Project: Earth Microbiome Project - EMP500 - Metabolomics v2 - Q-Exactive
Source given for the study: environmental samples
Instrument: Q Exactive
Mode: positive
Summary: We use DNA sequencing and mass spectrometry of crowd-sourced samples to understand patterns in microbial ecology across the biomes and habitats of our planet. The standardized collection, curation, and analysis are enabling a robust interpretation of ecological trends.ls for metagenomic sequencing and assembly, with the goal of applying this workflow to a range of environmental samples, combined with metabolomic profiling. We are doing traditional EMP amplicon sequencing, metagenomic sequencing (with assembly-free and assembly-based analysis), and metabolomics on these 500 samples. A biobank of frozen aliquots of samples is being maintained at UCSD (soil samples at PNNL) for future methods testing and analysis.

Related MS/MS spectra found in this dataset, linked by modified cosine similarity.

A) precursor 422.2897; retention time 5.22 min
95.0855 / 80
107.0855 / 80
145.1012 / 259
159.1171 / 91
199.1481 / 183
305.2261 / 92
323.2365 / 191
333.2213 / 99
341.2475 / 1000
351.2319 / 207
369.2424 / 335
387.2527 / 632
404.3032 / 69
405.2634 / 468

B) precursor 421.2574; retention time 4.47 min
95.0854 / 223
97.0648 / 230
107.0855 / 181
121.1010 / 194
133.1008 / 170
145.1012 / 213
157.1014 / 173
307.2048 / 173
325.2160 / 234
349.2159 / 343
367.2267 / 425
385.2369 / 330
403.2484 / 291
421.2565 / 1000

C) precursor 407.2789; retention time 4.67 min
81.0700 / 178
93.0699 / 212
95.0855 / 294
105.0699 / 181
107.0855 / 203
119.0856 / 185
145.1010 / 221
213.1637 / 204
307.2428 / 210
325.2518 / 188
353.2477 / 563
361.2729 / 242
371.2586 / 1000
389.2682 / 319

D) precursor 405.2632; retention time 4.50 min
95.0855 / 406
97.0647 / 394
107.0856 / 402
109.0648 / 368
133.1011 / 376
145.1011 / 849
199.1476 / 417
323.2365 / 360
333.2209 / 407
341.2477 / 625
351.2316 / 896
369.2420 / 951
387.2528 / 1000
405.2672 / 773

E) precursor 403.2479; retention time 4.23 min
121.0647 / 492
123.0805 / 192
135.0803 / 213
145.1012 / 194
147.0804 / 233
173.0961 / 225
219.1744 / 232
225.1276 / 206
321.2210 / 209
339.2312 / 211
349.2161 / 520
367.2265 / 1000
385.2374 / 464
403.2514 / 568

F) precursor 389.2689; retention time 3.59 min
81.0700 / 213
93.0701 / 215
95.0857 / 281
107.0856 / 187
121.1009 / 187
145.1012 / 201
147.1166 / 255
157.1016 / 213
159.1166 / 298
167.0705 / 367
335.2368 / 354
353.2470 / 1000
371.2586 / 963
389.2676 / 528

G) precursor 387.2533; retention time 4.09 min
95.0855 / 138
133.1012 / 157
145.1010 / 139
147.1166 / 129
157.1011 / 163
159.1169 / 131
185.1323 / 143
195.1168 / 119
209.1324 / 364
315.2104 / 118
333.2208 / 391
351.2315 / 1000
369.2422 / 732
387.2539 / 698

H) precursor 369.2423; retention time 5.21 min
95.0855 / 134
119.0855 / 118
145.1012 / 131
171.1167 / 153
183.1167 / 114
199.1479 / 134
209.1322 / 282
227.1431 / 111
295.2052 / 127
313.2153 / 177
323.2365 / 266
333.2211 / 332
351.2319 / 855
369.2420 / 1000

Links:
D to B: +15.9942, +O
G to D: +18.0099, +H2O
E to D: +2.0153, +H2
F to D: +15.9943, +O
H to D: +36.0208, +H4O2
D to A: +17.0266, +H3N
D to C: +2.0158, +H2

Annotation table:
D: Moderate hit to 3a-7,12-diketo-cholanic-acid, CC(CCC(=O)O)C1CCC2C3C(=O)CC4CC(O)CCC4(C)C3CC(=O)C12C; C24H36O5 as [M+H]+. The formula is firmer than the structure. Belongs to Lipids and lipid-like molecules > Steroids and steroid derivatives.
B: Ion formula C24H37O6+; adduct and structure open. Likely class: Steroids and steroid derivatives.
G: Level 3: related to the [M+H-H2O]+ ion of cholic acid, CC(CCC(=O)O)C1CCC2C3C(O)CC4CC(O)CCC4(C)C3CC(O)C12C, with -H4 (-4.0313 Da). That gives C24H35O4+. The formula is firmer than the structure.
E: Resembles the [M+H-H2O]+ spectrum of Gitoxigenin (CC12CCC(O)CC1CCC1C2CCC2(C)C(C3=CC(=O)OC3)C(O)CC12O, m/z 373.2373); the precursor differs by +CH2O. That gives C24H35O5+. Treat the relationship as a lead only.
F: C24H37O4+; most likely C24H36O4 as [M+H]+. No structure assigned. Likely class: Steroids and steroid derivatives.
H: Ion formula C24H33O3+; adduct and structure open. Likely class: Steroids and steroid derivatives. Co-elutes with A, which gives this ion as a fragment: possibly formed in the source.
A: Level 3: related to the [M+NH4]+ ion of Dehydrocholic acid, CC(CCC(=O)O)C1CCC2C3C(=O)CC4CC(=O)CCC4(C)C3CC(=O)C12C, with +H2 (+2.0157 Da). Likely C24H36O5, observed as [M+NH4]+. The formula is firmer than the structure.
C: C24H39O5+; most likely C24H38O5 as [M+H]+. No structure assigned. Likely class: Steroids and steroid derivatives.
